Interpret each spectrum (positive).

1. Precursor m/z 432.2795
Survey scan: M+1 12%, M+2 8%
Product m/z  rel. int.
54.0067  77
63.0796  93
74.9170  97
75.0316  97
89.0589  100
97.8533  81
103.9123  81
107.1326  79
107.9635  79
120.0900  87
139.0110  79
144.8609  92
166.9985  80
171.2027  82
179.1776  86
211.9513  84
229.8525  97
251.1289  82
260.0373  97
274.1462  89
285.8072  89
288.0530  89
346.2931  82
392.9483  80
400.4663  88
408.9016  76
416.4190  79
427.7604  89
Unknown. Observed at 5.2 min. Energy setting: 50.

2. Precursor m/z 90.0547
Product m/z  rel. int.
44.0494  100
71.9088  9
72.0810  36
Composition C3H8NO2+; not identified further. (p = 1.00). Observed at 5.2 min. Energy setting: 50.
Candidates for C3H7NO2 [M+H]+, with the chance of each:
  0.09 beta-Alanine, NCCC(=O)O
  0.04 Sarcosine, CNCC(=O)O
  0.03 Alanine, CC(N)C(=O)O
  0.84 none of these
Peak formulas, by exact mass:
  m/z 44.0494 C2H6N+ (loss of CH2O2)

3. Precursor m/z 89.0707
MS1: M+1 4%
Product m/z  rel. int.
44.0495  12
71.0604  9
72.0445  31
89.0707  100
Composition C3H9N2O+; not identified further. Possibly formed in the source. (p = 1.00). Observed at 5.2 min. Energy setting: 50.
Peak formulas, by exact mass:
  m/z 89.0707 precursor
  m/z 72.0445 C3H6NO+ (loss of NH3)
  m/z 71.0604 C3H7N2+ (loss of H2O)
  m/z 44.0495 C2H6N+ (loss of CH3NO)

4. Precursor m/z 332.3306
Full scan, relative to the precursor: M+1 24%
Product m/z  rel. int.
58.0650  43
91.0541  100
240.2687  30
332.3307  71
Benzyl-dimethyl-tetradecylammonium, CCCCCCCCCCCCCC[N+](C)(C)Cc1ccccc1 or a close isomer (C23H42N, [M]+). (p = 0.97). Observed at 5.2 min. Energy setting: 50.
Candidates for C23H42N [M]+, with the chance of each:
  0.97 Benzyl-dimethyl-tetradecylammonium, CCCCCCCCCCCCCC[N+](C)(C)Cc1ccccc1
  0.03 none of these
Peak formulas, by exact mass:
  m/z 332.3307 precursor
  m/z 240.2687 C16H34N+ (loss of C7H8)
  m/z 91.0541 C7H7+
  m/z 58.0650 C3H8N+

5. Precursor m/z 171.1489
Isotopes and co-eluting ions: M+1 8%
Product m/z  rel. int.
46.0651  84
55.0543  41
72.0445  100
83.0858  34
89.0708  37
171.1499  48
Best structure, with high confidence: 3-Cyclohexyl-1,1-dimethylurea, CN(C)C(=O)NC1CCCCC1 (C9H18N2O, [M+H]+). (p = 0.92). Observed at 5.2 min. Energy setting: 50.
Candidates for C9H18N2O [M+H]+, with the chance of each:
  0.92 3-Cyclohexyl-1,1-dimethylurea, CN(C)C(=O)NC1CCCCC1
  0.08 none of these
Peak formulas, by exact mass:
  m/z 171.1499 precursor
  m/z 89.0708 C3H9N2O+ (loss of C6H10)
  m/z 83.0858 C6H11+ (loss of C3H8N2O)
  m/z 72.0445 C3H6NO+ (loss of C6H13N)
  m/z 55.0543 C4H7+ (loss of C5H12N2O)
  m/z 46.0651 C2H8N+ (loss of C7H11NO)

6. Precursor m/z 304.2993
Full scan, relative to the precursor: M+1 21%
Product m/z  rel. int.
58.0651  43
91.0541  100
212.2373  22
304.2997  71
Benzododecinium, CCCCCCCCCCCC[N+](C)(C)Cc1ccccc1 or a close isomer (C21H38N, [M]+). (p = 0.97). Observed at 5.3 min. Energy setting: 50.
Candidates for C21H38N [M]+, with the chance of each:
  0.97 Benzododecinium, CCCCCCCCCCCC[N+](C)(C)Cc1ccccc1
  0.03 none of these
Peak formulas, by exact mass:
  m/z 304.2997 precursor
  m/z 212.2373 C14H30N+ (loss of C7H8)
  m/z 91.0541 C7H7+
  m/z 58.0651 C3H8N+

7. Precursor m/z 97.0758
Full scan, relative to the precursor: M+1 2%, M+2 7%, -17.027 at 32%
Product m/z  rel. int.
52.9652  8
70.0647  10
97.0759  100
Composition C5H9N2+; not identified further. (p = 1.00). Observed at 5.3 min. Energy setting: 50.
Peak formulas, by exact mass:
  m/z 97.0759 precursor
  m/z 70.0647 C4H8N+ (loss of HCN)

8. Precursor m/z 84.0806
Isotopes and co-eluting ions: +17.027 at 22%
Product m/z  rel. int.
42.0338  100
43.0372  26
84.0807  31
Composition C5H10N+; not identified further. Possibly formed in the source. (p = 0.98). Observed at 5.3 min. Energy setting: 50.
Peak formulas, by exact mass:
  m/z 84.0807 precursor
  m/z 42.0338 C2H4N+ (loss of C3H6)

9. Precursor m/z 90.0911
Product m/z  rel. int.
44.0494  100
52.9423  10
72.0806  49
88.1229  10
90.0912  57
Ion C4H12NO+, likely [M+H]+ of C4H11NO; structure open. Likely class: Organonitrogen compounds. (p = 0.91). Observed at 5.3 min. Energy setting: 50.
Candidates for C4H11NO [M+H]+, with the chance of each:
  0.45 Dimethylethanolamine, CN(C)CCO
  0.03 2-(ethylamino)ethanol, CCNCCO
  0.52 none of these
Peak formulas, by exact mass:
  m/z 90.0912 precursor
  m/z 72.0806 C4H10N+ (loss of H2O)
  m/z 44.0494 C2H6N+ (loss of C2H6O)

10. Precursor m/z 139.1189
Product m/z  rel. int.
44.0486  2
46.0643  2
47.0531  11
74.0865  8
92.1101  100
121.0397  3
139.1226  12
Not annotated. Observed at 5.3 min. Energy setting: 50.

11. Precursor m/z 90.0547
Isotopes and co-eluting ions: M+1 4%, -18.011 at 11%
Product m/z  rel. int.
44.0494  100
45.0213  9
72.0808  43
Composition C3H8NO2+; not identified further. (p = 1.00). Observed at 5.3 min. Energy setting: 50.
Candidates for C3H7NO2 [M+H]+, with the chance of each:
  0.09 Alanine, CC(N)C(=O)O
  0.04 Sarcosine, CNCC(=O)O
  0.04 beta-Alanine, NCCC(=O)O
  0.83 none of these
Peak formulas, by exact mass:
  m/z 44.0494 C2H6N+ (loss of CH2O2)

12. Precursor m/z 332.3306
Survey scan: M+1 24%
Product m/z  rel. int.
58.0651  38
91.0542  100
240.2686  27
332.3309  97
Benzyl-dimethyl-tetradecylammonium, CCCCCCCCCCCCCC[N+](C)(C)Cc1ccccc1 or a close isomer (C23H42N, [M]+). (p = 0.97). Observed at 5.3 min. Energy setting: 50.
Candidates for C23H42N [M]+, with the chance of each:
  0.97 Benzyl-dimethyl-tetradecylammonium, CCCCCCCCCCCCCC[N+](C)(C)Cc1ccccc1
  0.03 none of these
Peak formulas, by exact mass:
  m/z 332.3309 precursor
  m/z 240.2686 C16H34N+ (loss of C7H8)
  m/z 91.0542 C7H7+
  m/z 58.0651 C3H8N+

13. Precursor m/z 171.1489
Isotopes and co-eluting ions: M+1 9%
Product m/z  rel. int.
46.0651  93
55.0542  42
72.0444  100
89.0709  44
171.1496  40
Ion C9H19N2O+, likely [M+H]+ of C9H18N2O; structure open. (p = 0.99). Observed at 5.3 min. Energy setting: 50.
Candidates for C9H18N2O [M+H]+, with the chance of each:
  0.31 3-Cyclohexyl-1,1-dimethylurea, CN(C)C(=O)NC1CCCCC1
  0.69 none of these
Peak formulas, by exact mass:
  m/z 171.1496 precursor
  m/z 89.0709 C3H9N2O+ (loss of C6H10)
  m/z 72.0444 C3H6NO+ (loss of C6H13N)
  m/z 55.0542 C4H7+ (loss of C5H12N2O)
  m/z 46.0651 C2H8N+ (loss of C7H11NO)

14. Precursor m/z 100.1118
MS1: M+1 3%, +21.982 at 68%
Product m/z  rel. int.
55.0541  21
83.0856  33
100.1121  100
Composition C6H14N+; not identified further. (p = 1.00). Observed at 5.3 min. Energy setting: 50.
Peak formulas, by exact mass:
  m/z 100.1121 precursor
  m/z 83.0856 C6H11+ (loss of NH3)
  m/z 55.0541 C4H7+ (loss of C2H7N)

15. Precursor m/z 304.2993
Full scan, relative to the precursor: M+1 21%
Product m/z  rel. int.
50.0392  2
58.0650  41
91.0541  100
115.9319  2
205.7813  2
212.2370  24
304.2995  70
Composition C21H38N+; not identified further. (p = 1.00). Observed at 5.3 min. Energy setting: 50.
Peak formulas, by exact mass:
  m/z 304.2995 precursor
  m/z 212.2370 C14H30N+ (loss of C7H8)
  m/z 91.0541 C7H7+
  m/z 58.0650 C3H8N+

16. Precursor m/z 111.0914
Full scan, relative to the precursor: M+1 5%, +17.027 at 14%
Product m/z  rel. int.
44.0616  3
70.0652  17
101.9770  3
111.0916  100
Composition C6H11N2+; not identified further. (p = 0.98). Observed at 5.3 min. Energy setting: 50.
Peak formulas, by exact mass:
  m/z 111.0916 precursor
  m/z 70.0652 C4H8N+ (loss of C2H3N)

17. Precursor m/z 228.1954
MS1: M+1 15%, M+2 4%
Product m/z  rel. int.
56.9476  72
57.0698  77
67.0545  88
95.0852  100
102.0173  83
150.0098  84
Composition C13H26NO2+; not identified further. (p = 0.99). Observed at 5.3 min. Energy setting: 50.
Candidates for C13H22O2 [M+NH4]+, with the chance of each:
  0.16 Bornyl propanoate, CCC(=O)OC1CC2CCC1(C)C2(C)C
  0.84 none of these
Peak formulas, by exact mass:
  m/z 95.0852 C7H11+ (loss of C6H15NO2)
  m/z 67.0545 C5H7+ (loss of C8H19NO2)
  m/z 57.0698 C4H9+ (loss of C9H17NO2)

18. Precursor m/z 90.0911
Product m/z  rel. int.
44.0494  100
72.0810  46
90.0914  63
Ion C4H12NO+, likely [M+H]+ of C4H11NO; structure open. Likely class: Organonitrogen compounds. (p = 0.99). Observed at 5.4 min. Energy setting: 50.
Candidates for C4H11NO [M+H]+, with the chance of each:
  0.27 2-(ethylamino)ethanol, CCNCCO
  0.25 Dimethylethanolamine, CN(C)CCO
  0.05 3-(methylamino)propan-1-ol, CNCCCO
  0.43 none of these
Peak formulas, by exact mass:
  m/z 90.0914 precursor
  m/z 72.0810 C4H10N+ (loss of H2O)
  m/z 44.0494 C2H6N+ (loss of C2H6O)

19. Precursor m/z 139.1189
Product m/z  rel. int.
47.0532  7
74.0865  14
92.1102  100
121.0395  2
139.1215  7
No confident match or formula. Observed at 5.4 min. Energy setting: 50.

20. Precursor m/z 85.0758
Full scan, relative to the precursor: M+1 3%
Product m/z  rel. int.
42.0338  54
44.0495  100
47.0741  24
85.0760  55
Composition C4H9N2+; not identified further. (p = 0.95). Observed at 5.4 min. Energy setting: 50.
Peak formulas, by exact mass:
  m/z 85.0760 precursor
  m/z 44.0495 C2H6N+ (loss of C2H3N)
  m/z 42.0338 C2H4N+ (loss of C2H5N)

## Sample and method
MS platform: Thermo Orbitrap Exploris 240
Run type: blank
Study: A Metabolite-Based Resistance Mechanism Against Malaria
